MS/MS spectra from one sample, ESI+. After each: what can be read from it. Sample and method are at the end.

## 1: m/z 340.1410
(88.040 100) [C3H6NO2+]|(95.087 58) [C7H11+]|(114.092 25) [C6H12NO+]|(119.086 26) [C9H11+]|(161.097 29) [C11H13O+ loss of C5H9NO6]|(173.097 25) [C12H13O+ loss of C4H9NO6]|(202.123 25) [C13H16NO+ loss of C3H6O6]|(203.108 24) [C13H15O2+ loss of C3H7NO5]|(248.093 35) [C13H14NO4+ loss of C3H8O3]|(262.109 25) [C14H16NO4+ loss of C2H6O3]|(266.104 40) [C13H16NO5+ loss of C3H6O2]|(280.156 75)|(322.131 49) [C16H20NO6+ loss of H2O]|(340.140 37) [C16H22NO7+ precursor]
-> Likely formula C16H21NO7 ([M+H]+, ion C16H22NO7+). tR 4.7 min.

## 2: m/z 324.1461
(161.097 44) [C11H13O+ loss of C5H9NO5]|(173.097 58) [C12H13O+ loss of C4H9NO5]|(182.050 46)|(189.092 46) [C12H13O2+ loss of C4H9NO4]|(201.092 47) [C13H13O2+ loss of C3H9NO4]|(208.029 93)|(232.098 44) [C13H14NO3+ loss of C3H8O3]|(250.132 49)|(261.113 58) [C15H17O4+ loss of CH5NO2]|(278.141 55) [C15H20NO4+ loss of CH2O2]|(292.145 48)|(306.099 87)|(306.135 100) [C16H20NO5+ loss of H2O]|(307.129 60)
-> Composition C16H22NO6+; not identified further. tR 4.5 min.

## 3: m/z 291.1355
(101.061 18) [C5H9O2+ loss of C10H10N2O2]|(109.066 20) [C7H9O+ loss of C8H10N2O3]|(111.045 13) [C6H7O2+ loss of C9H12N2O2]|(124.077 12) [C7H10NO+ loss of C8H9NO3]|(127.076 24) [C7H11O2+ loss of C8H8N2O2]|(139.112 14) [C9H15O+ loss of C6H4N2O3]|(169.087 59) [C9H13O3+ loss of C6H6N2O]|(170.091 11)|(227.129 12)|(245.128 12) [C14H17N2O2+ loss of CH2O2]|(246.113 23) [C14H16NO3+ loss of CH3NO]|(273.124 20) [C15H17N2O3+ loss of H2O]|(274.108 14) [C15H16NO4+ loss of NH3]|(291.135 100) [C15H19N2O4+ precursor]
-> Composition C15H19N2O4+; not identified further. tR 4.6 min.

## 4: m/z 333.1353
(95.087 37) [C7H11+]|(171.118 42) [C13H15+ loss of C5H6O6]|(199.113 43) [C14H15O+ loss of C4H6O5]|(213.129 45) [C15H17O+ loss of C3H4O5]|(227.107 45) [C15H15O2+ loss of C3H6O4]|(241.123 50) [C16H17O2+ loss of C2H4O4]|(259.134 39) [C16H19O3+ loss of C2H2O3]|(269.154 37)|(273.117 45)|(287.130 70) [C17H19O4+ loss of CH2O2]|(287.166 45)|(315.126 42) [C18H19O5+ loss of H2O]|(315.162 60)|(333.137 100) [C18H21O6+ precursor]
-> Composition C18H21O6+; not identified further. tR 5.9 min.

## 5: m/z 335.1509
(123.081 27)|(145.102 29) [C11H13+ loss of C7H10O6]|(173.097 26) [C12H13O+ loss of C6H10O5]|(201.091 27) [C13H13O2+ loss of C5H10O4]|(201.128 26) [C14H17O+ loss of C4H6O5]|(215.108 30) [C14H15O2+ loss of C4H8O4]|(225.128 26) [C16H17O+ loss of C2H6O5]|(229.123 39) [C15H17O2+ loss of C3H6O4]|(243.138 36) [C16H19O2+ loss of C2H4O4]|(271.135 36) [C17H19O3+ loss of CH2O2 + H2O]|(289.145 46) [C17H21O4+ loss of CH2O2]|(303.136 31)|(317.141 61) [C18H21O5+ loss of H2O]|(335.153 100) [C18H23O6+ precursor]
-> Composition C18H23O6+; not identified further. tR 5.9 min.

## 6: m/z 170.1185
(55.055 42) [C4H7+ loss of C5H9NO2]|(67.055 28) [C5H7+ loss of C4H9NO2]|(79.055 40) [C6H7+ loss of C3H9NO2]|(81.071 22) [C6H9+ loss of C3H7NO2]|(83.087 80) [C6H11+ loss of C3H5NO2]|(93.071 23) [C7H9+ loss of C2H7NO2]|(97.102 100) [C7H13+ loss of C2H3NO2]|(107.086 84) [C8H11+ loss of CH5NO2]|(124.113 47) [C8H14N+ loss of CH2O2]|(125.097 93) [C8H13O+ loss of CH3NO]|(135.081 36)|(142.123 38) [C8H16NO+ loss of CO]|(153.092 19) [C9H13O2+ loss of NH3]|(170.118 61) [C9H16NO2+ precursor]
-> Composition C9H16NO2+; not identified further. tR 6.0 min.

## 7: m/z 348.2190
(119.086 3) [C9H11+]|(160.077 6) [C10H10NO+ loss of C10H20O3]|(202.087 15) [C12H12NO2+ loss of C8H18O2]|(257.119 3)|(272.203 4) [C18H26NO+ loss of C2H4O3]|(285.115 4)|(289.113 3)|(303.127 5)|(316.193 6) [C19H26NO3+ loss of CH4O]|(317.114 3)|(317.152 3)|(331.125 6)|(331.163 3)|(348.219 100) [C20H30NO4+ precursor]
-> Composition C20H30NO4+; not identified further. tR 4.8 min.

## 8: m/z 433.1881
(81.071 60) [C6H9+]|(83.050 69) [C5H7O+]|(105.071 56) [C8H9+]|(107.086 67) [C8H11+]|(109.066 74) [C7H9O+]|(121.102 60)|(123.081 55)|(131.086 62) [C10H11+]|(149.097 58) [C10H13O+]|(157.102 59) [C12H13+]|(161.097 56) [C11H13O+]|(369.171 66) [C22H25O5+ loss of CH2O2 + H2O]|(415.140 73)|(433.194 100)
-> Likely formula C23H28O8 ([M+H]+, ion C23H29O8+). tR 5.8 min.

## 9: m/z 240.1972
(69.071 5) [C5H9+ loss of C9H17NO2]|(84.082 27) [C5H10N+ loss of C9H16O2]|(99.045 5) [C5H7O2+ loss of C9H19N]|(104.072 3) [C4H10NO2+ loss of C10H16]|(107.086 3) [C8H11+ loss of C6H15NO2]|(109.102 3) [C8H13+ loss of C6H13NO2]|(123.081 3)|(165.139 3)|(167.071 3)|(181.087 3)|(195.103 3)|(221.202 4)|(222.113 3)|(240.197 100) [C14H26NO2+ precursor]
-> Composition C14H26NO2+; not identified further. tR 5.1 min.

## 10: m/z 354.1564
(95.087 65) [C7H11+]|(109.066 48) [C7H9O+]|(119.086 59) [C9H11+]|(159.081 51) [C11H11O+ loss of C6H13NO6]|(161.096 55) [C11H13O+ loss of C6H11NO6]|(245.119 46) [C15H17O3+ loss of C2H7NO4]|(276.126 50) [C15H18NO4+ loss of C2H6O3]|(291.125 49) [C16H19O5+ loss of CH5NO2]|(304.120 46) [C16H18NO5+ loss of CH6O2]|(308.153 46)|(308.188 74)|(322.128 54)|(336.147 100) [C17H22NO6+ loss of H2O]|(337.132 62) [C17H21O7+ loss of NH3]
-> Composition C17H24NO7+; not identified further. tR 5.1 min.

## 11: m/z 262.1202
(69.071 9) [C5H9+ loss of C8H7N3O3]|(86.097 11) [C5H12N+ loss of C8H4N2O3]|(149.035 9) [C7H5N2O2+ loss of C6H11NO]|(173.109 4) [C11H13N2+ loss of C2H3NO3]|(199.088 3) [C12H11N2O+ loss of CH5NO2]|(202.062 11) [C10H8N3O2+ loss of C3H8O]|(216.116 4) [C12H14N3O+ loss of CH2O2]|(217.099 36) [C12H13N2O2+ loss of CH3NO]|(218.101 3)|(220.073 20) [C10H10N3O3+ loss of C3H6]|(229.134 2)|(231.150 4)|(234.125 18) [C12H16N3O2+ loss of CO]|(262.120 100) [C13H16N3O3+ precursor]
-> Formula C13H15N3O3, ion [M+H]+. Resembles Imazapyr (CC(C)C1(C)N=C(c2ncccc2C(=O)O)NC1=O) but not peak for peak; possibly an isomer. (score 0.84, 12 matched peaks). tR 5.0 min.

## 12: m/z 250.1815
(57.035 6) [C3H5O+ loss of C12H19NO]|(59.050 100) [C3H7O+ loss of C12H17NO]|(105.071 2)|(117.092 15) [C6H13O2+ loss of C9H11N]|(119.086 4) [C9H11+ loss of C6H13NO2]|(175.134 2)|(176.109 2)|(177.092 2)|(205.085 2)|(218.118 2)|(222.186 2)|(232.097 2)|(234.186 3)|(250.182 41) [C15H24NO2+ precursor]
-> Composition C15H24NO2+; not identified further. tR 4.9 min.

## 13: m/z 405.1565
(81.071 34) [C6H9+]|(93.071 36) [C7H9+]|(119.087 37) [C9H11+]|(147.082 37) [C10H11O+]|(253.123 46) [C17H17O2+ loss of C4H8O6]|(281.120 35) [C18H17O3+ loss of C3H8O5]|(313.147 46) [C19H21O4+ loss of C2H4O4]|(341.142 44) [C20H21O5+ loss of CH2O2 + H2O]|(359.153 43) [C20H23O6+ loss of CH2O2]|(386.234 37)|(387.145 46) [C21H23O7+ loss of H2O]|(387.188 39)|(388.179 35)|(405.157 100) [C21H25O8+ precursor]
-> Composition C21H25O8+; not identified further. tR 5.2 min.

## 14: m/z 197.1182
(93.071 13) [C7H9+ loss of C4H8O3]|(105.071 9) [C8H9+ loss of C3H8O3]|(107.086 39) [C8H11+ loss of C3H6O3]|(109.066 8) [C7H9O+ loss of C4H8O2]|(119.086 12) [C9H11+ loss of C2H6O3]|(133.102 36)|(135.117 49) [C10H15+ loss of CH2O3]|(137.060 13) [C8H9O2+ loss of C3H8O]|(137.097 12) [C9H13O+ loss of C2H4O2]|(151.112 9) [C10H15O+ loss of CH2O2]|(161.097 29) [C11H13O+ loss of 2 H2O]|(178.051 10)|(179.107 100) [C11H15O2+ loss of H2O]|(197.118 82) [C11H17O3+ precursor]
-> Putatively Loliolide (C11H16O3, [M+H]+): OC1CC(C)(C)C2=CC(=O)OC2(C)C1. tR 5.3 min.

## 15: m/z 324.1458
(109.066 44) [C7H9O+]|(120.081 61)|(145.102 47) [C11H13+ loss of C5H9NO6]|(173.097 49) [C12H13O+ loss of C4H9NO5]|(191.107 37) [C12H15O2+ loss of C4H7NO4]|(203.107 38) [C13H15O2+ loss of C3H7NO4]|(215.108 43) [C14H15O2+ loss of C2H7NO4]|(219.101 40)|(246.113 40) [C14H16NO3+ loss of C2H6O3]|(261.114 47) [C15H17O4+ loss of CH5NO2]|(279.125 52) [C15H19O5+ loss of CH3NO]|(306.100 51)|(306.136 100) [C16H20NO5+ loss of H2O]|(307.121 47) [C16H19O6+ loss of NH3]
-> Composition C16H22NO6+; not identified further. tR 4.8 min.

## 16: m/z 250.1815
(59.050 22) [C3H7O+ loss of C12H17NO]|(101.061 12) [C5H9O2+ loss of C10H15N]|(119.086 8) [C9H11+ loss of C6H13NO2]|(145.102 7) [C11H13+ loss of C4H11NO2]|(186.128 10) [C13H16N+ loss of C2H8O2]|(190.087 12)|(191.071 8)|(191.108 8) [C12H15O2+ loss of C3H9N]|(204.102 13)|(205.124 7) [C13H17O2+ loss of C2H7N]|(214.160 16) [C15H20N+ loss of 2 H2O]|(232.097 8)|(232.171 11) [C15H22NO+ loss of H2O]|(250.182 100) [C15H24NO2+ precursor]
-> Composition C15H24NO2+; not identified further. tR 5.2 min.

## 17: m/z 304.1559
(82.066 13) [C5H8N+]|(91.055 2) [C7H7+]|(93.071 1)|(105.034 9) [C7H5O+ benzoyl]|(108.082 3) [C7H10N+ loss of C10H12O4]|(119.050 3) [C8H7O+ loss of C9H15NO3]|(122.097 2) [C8H12N+ loss of C9H10O4]|(150.092 7) [C9H12NO+ loss of C8H10O3]|(182.118 100) [C10H16NO2+ from *C1CC2CCC(C1C(=O)OC)N2C]|(183.122 7)|(304.156 61) [C17H22NO4+ precursor]
-> Putatively Cocaine (C17H21NO4, [M+H]+): COC(=O)C1C(OC(=O)c2ccccc2)CC2CCC1N2C. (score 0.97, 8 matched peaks). tR 5.3 min.

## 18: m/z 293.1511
(119.086 13) [C9H11+ loss of C6H10N2O4]|(124.077 14) [C7H10NO+ loss of C8H11NO3]|(138.092 20) [C8H12NO+ loss of C7H9NO3]|(150.092 14) [C9H12NO+ loss of C6H9NO3]|(173.097 13) [C12H13O+ loss of C3H8N2O3]|(234.114 14) [C13H16NO3+ loss of C2H5NO]|(248.129 31) [C14H18NO3+ loss of CH3NO]|(258.114 16) [C15H16NO3+ loss of H2O + NH3]|(261.125 26) [C14H17N2O3+ loss of CH4O]|(262.109 16) [C14H16NO4+ loss of CH5N]|(275.139 21) [C15H19N2O3+ loss of H2O]|(276.089 15)|(276.125 48) [C15H18NO4+ loss of NH3]|(293.151 100) [C15H21N2O4+ precursor]
-> Composition C15H21N2O4+; not identified further. tR 4.6 min.

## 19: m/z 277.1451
(119.086 44) [C9H11+ loss of C7H10O4]|(133.102 36)|(145.102 36) [C11H13+ loss of C5H8O4]|(157.102 38) [C12H13+ loss of C4H8O4]|(161.097 33) [C11H13O+ loss of C5H8O3]|(171.118 39) [C13H15+ loss of C3H6O4]|(189.092 37) [C12H13O2+ loss of C4H8O2]|(203.108 39) [C13H15O2+ loss of C3H6O2]|(217.085 35)|(217.120 44)|(231.102 47) [C14H15O3+ loss of C2H6O]|(231.138 58) [C15H19O2+ loss of CH2O2]|(259.135 46) [C16H19O3+ loss of H2O]|(277.147 100) [C16H21O4+ precursor]
-> Composition C16H21O4+; not identified further. tR 6.0 min.

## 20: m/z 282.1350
(95.050 20) [C6H7O+ loss of C8H13NO4]|(107.087 22) [C8H11+ loss of C6H9NO5]|(119.087 22) [C9H11+ loss of C5H9NO5]|(145.102 21) [C11H13+ loss of C3H7NO5]|(147.117 22) [C11H15+ loss of C3H5NO5]|(163.076 20) [C10H11O2+ loss of C4H9NO3]|(177.092 21) [C11H13O2+ loss of C3H7NO3]|(191.108 21) [C12H15O2+ loss of C2H5NO3]|(205.087 31) [C12H13O3+ loss of C2H7NO2]|(219.103 28) [C13H15O3+ loss of CH5NO2]|(222.114 22) [C12H16NO3+ loss of C2H4O2]|(236.129 38) [C13H18NO3+ loss of CH2O2]|(264.126 57) [C14H18NO4+ loss of H2O]|(282.137 100) [C14H20NO5+ precursor]
-> Composition C14H20NO5+; not identified further. tR 4.7 min.

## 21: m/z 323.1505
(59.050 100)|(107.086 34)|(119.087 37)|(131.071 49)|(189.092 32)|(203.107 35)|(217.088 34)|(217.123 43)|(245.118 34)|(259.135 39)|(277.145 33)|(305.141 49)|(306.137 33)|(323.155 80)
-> Unassigned. tR 5.7 min.

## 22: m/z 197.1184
(91.055 34) [C7H7+ loss of C4H10O3]|(95.050 22) [C6H7O+ loss of C5H10O2]|(107.086 25) [C8H11+ loss of C3H6O3]|(109.102 20) [C8H13+ loss of C3H4O3]|(123.081 22)|(123.118 19) [C9H15+ loss of C2H2O3]|(133.102 22)|(135.118 24) [C10H15+ loss of CH2O3]|(137.060 27) [C8H9O2+ loss of C3H8O]|(137.097 32) [C9H13O+ loss of C2H4O2]|(151.076 33) [C9H11O2+ loss of C2H6O]|(151.112 19) [C10H15O+ loss of CH2O2]|(179.108 100) [C11H15O2+ loss of H2O]|(197.118 53) [C11H17O3+ precursor]
-> Likely formula C11H16O3 ([M+H]+, ion C11H17O3+). tR 6.0 min.

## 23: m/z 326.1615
(74.025 37)|(95.087 49) [C7H11+]|(119.086 14) [C9H11+]|(133.102 14)|(161.097 23) [C11H13O+ loss of C5H11NO5]|(175.113 30) [C12H15O+ loss of C4H9NO5]|(193.123 20) [C12H17O2+ loss of C4H7NO4]|(202.124 16) [C13H16NO+ loss of C3H8O5]|(203.108 26) [C13H15O2+ loss of C3H9NO4]|(248.129 22) [C14H18NO3+ loss of C2H6O3]|(266.140 16) [C14H20NO4+ loss of C2H4O2]|(280.156 56) [C15H22NO4+ loss of CH2O2]|(308.150 15) [C16H22NO5+ loss of H2O]|(326.161 100) [C16H24NO6+ precursor]
-> Level 3: related to the [M+H]+ ion of 3-Pyrrolidineacetic acid, 2-carboxy-4-[(1Z,3E,5R)-5-carboxy-1-methyl-1,3-hexadien-1-yl]-, (2S,3S,4S)-, CC(=CC=CC(C)C(=O)O)C1CNC(C(=O)O)C1CC(=O)O, with +CH2 (+14.0157 Da). That gives C16H23NO6 ([M+H]+). Treat the relationship as a lead only. tR 4.4 min.

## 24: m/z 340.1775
(59.050 28) [C3H7O+]|(81.071 33) [C6H9+]|(95.087 63) [C7H11+]|(114.092 75) [C6H12NO+]|(119.086 26) [C9H11+]|(141.092 30) [C8H13O2+ loss of C9H13NO4]|(161.097 30) [C11H13O+ loss of C6H13NO5]|(175.113 48) [C12H15O+ loss of C5H11NO5]|(202.123 27) [C13H16NO+ loss of C4H10O5]|(203.108 44) [C13H15O2+ loss of C4H11NO4]|(294.171 83) [C16H24NO4+ loss of CH2O2]|(308.115 26)|(322.131 31)|(340.177 100) [C17H26NO6+ precursor]
-> Likely formula C17H25NO6 ([M+H]+, ion C17H26NO6+). tR 5.1 min.

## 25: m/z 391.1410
(107.087 34) [C8H11+]|(149.024 54) [C8H5O3+]|(161.098 37) [C11H13O+]|(173.098 33) [C12H13O+]|(239.109 37) [C16H15O2+ loss of C4H8O6]|(285.115 45) [C17H17O4+ loss of C3H6O4]|(299.132 39)|(327.126 39) [C19H19O5+ loss of CH2O2 + H2O]|(345.133 56)|(373.131 65) [C20H21O7+ loss of H2O]|(373.180 38)|(374.122 42)|(374.167 35)|(391.146 100)
-> Composition C20H23O8+; not identified further. tR 4.9 min.
Structure candidates, most likely first: Eurycomanone, C=C1C(O)C2(O)OCC34C(CC5C(C)=CC(=O)C(O)C5(C)C23)OC(=O)C(O)C14O as [M+H-H2O]+, p=0.06 | CC1CCC2(C(=O)O)C(C(=O)O)C(=O)CCC2C12CC(c1ccoc1)OC2=O as [M+H]+, p=0.05 | other, p=0.89

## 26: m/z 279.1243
(119.086 49) [C9H11+ loss of C6H8O5]|(145.102 42) [C11H13+ loss of C4H6O5]|(149.024 47) [C8H5O3+ loss of C7H14O2]|(159.081 36) [C11H11O+ loss of C4H8O4]|(173.097 49) [C12H13O+ loss of C3H6O4]|(177.092 36) [C11H13O2+ loss of C4H6O3]|(187.113 39) [C13H15O+ loss of C2H4O4]|(191.108 50) [C12H15O2+ loss of C3H4O3]|(215.108 39) [C14H15O2+ loss of CH2O2 + H2O]|(219.102 62) [C13H15O3+ loss of C2H4O2]|(233.117 65) [C14H17O3+ loss of CH2O2]|(248.092 38)|(261.115 50) [C15H17O4+ loss of H2O]|(279.126 100) [C15H19O5+ precursor]
-> Likely formula C15H18O5 ([M+H]+, ion C15H19O5+). tR 5.9 min.

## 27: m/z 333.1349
(81.071 58) [C6H9+]|(95.086 56) [C7H11+]|(107.087 46) [C8H11+]|(119.086 41) [C9H11+]|(199.112 46) [C14H15O+ loss of C4H6O5]|(227.107 57) [C15H15O2+ loss of C3H6O4]|(227.144 40) [C16H19O+ loss of C2H2O5]|(241.122 45) [C16H17O2+ loss of C2H4O4]|(273.118 46)|(287.130 73) [C17H19O4+ loss of CH2O2]|(301.119 63)|(315.129 53)|(315.158 45)|(333.139 100) [C18H21O6+ precursor]
-> Likely formula C18H20O6 ([M+H]+, ion C18H21O6+). tR 5.5 min.

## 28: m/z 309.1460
(120.082 73) [C8H10N+ loss of C7H11NO5]|(124.077 18) [C7H10NO+ loss of C8H11NO4]|(133.102 19)|(136.076 30) [C8H10NO+ loss of C7H11NO4]|(138.092 41) [C8H12NO+ loss of C7H9NO4]|(180.103 38) [C10H14NO2+ loss of C5H7NO3]|(246.114 27) [C14H16NO3+ loss of CH5NO2]|(250.110 20) [C13H16NO4+ loss of C2H5NO]|(277.122 22)|(290.141 19)|(291.135 30) [C15H19N2O4+ loss of H2O]|(292.121 50) [C15H18NO5+ loss of NH3]|(292.157 18)|(309.147 100) [C15H21N2O5+ precursor]
-> Likely formula C15H20N2O5 ([M+H]+, ion C15H21N2O5+). tR 4.5 min.
Structure candidates for C15H20N2O5 [M+H]+, most likely first: COC(=O)C(Cc1ccccc1)NC(=O)C(N)CCC(=O)O, p=0.06 | COC(=O)CC(N)C(=O)NC(Cc1ccccc1)C(=O)OC, p=0.05 | COC(=O)C(Cc1ccccc1)NC(=O)CCC(N)C(=O)O (in silico), p=0.03 | other, p=0.86

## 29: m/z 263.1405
(119.086 12) [C9H11+ loss of C5H8N2O3]|(126.056 10) [C6H8NO2+ loss of C8H11NO]|(145.102 9) [C11H13+ loss of C3H6N2O3]|(161.096 10) [C11H13O+ loss of C3H6N2O2]|(189.091 10)|(203.106 10)|(204.102 10) [C12H14NO2+ loss of C2H5NO]|(217.084 10)|(217.120 11)|(218.082 12) [C12H12NO3+ loss of C2H7N]|(218.117 9)|(231.115 16) [C13H15N2O2+ loss of CH4O]|(246.113 23) [C14H16NO3+ loss of NH3]|(263.140 100) [C14H19N2O3+ precursor]
-> Best ion formula, uncertain: C14H19N2O3+. tR 4.6 min.

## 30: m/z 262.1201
(69.071 9) [C5H9+ loss of C8H7N3O3]|(86.098 12) [C5H12N+ loss of C8H4N2O3]|(148.051 2) [C7H6N3O+ loss of C6H10O2]|(149.035 8) [C7H5N2O2+ loss of C6H11NO]|(173.109 4) [C11H13N2+ loss of C2H3NO3]|(174.067 2) [C9H8N3O+ loss of C4H8O2]|(199.088 3) [C12H11N2O+ loss of CH5NO2]|(202.062 11) [C10H8N3O2+ loss of C3H8O]|(216.114 4) [C12H14N3O+ loss of CH2O2]|(217.098 36) [C12H13N2O2+ loss of CH3NO]|(218.102 3)|(220.073 21) [C10H10N3O3+ loss of C3H6]|(234.125 17) [C12H16N3O2+ loss of CO]|(262.120 100) [C13H16N3O3+ precursor]
-> Imazapyr, C13H15N3O3, [M+H]+, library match (level 2). SMILES c1ccc(C(=O)O)c(C2=NC(C)(C(C)C)C(=O)N2)n1. tR 5.1 min.

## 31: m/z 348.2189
(109.066 6) [C7H9O+]|(169.087 8) [C9H13O3+ loss of C11H17NO]|(199.113 3) [C14H15O+ loss of C6H15NO3]|(241.124 3)|(257.117 4)|(285.115 4)|(303.130 5)|(304.192 7) [C18H26NO3+ loss of C2H4O]|(317.114 3)|(317.152 4)|(330.142 4)|(331.127 5)|(331.165 5)|(348.219 100) [C20H30NO4+ precursor]
-> Composition C20H30NO4+; not identified further. tR 4.6 min.

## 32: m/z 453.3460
(96.082 10) [C6H10N+]|(113.108 7) [C6H13N2+]|(114.092 38) [C6H12NO+]|(209.166 35) [C12H21N2O+]|(226.192 13) [C12H24N3O+]|(227.177 7) [C12H23N2O2+]|(228.161 11) [C12H22NO3+]|(322.250 35) [C18H32N3O2+ loss of C6H13NO2]|(323.255 4)|(339.277 5) [C18H35N4O2+ loss of C6H10O2]|(340.260 5) [C18H34N3O3+ loss of C6H11NO]|(435.335 60) [C24H43N4O3+ loss of H2O]|(436.338 12)|(453.346 100) [C24H45N4O4+ precursor]
-> Composition C24H45N4O4+; not identified further. tR 4.5 min.

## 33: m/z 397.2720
(81.071 7) [C6H9+]|(83.050 8) [C5H7O+]|(93.071 7) [C7H9+]|(107.087 7) [C8H11+]|(109.065 7) [C7H9O+]|(119.086 6) [C9H11+]|(121.102 6)|(175.113 6) [C12H15O+]|(279.245 37) [C17H31N2O+ loss of C4H6O4]|(280.249 6)|(297.255 17) [C17H33N2O2+ loss of C4H4O3]|(363.145 6)|(379.260 23) [C21H35N2O4+ loss of H2O]|(397.272 100) [C21H37N2O5+ precursor]
-> Best ion formula, uncertain: C21H37N2O5+. tR 6.0 min.

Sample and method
Listed for the study as a whole: Synechococcus, environmental samples
MS platform: Q Exactive
Sample: method: Pos mode, MS2
Dataset: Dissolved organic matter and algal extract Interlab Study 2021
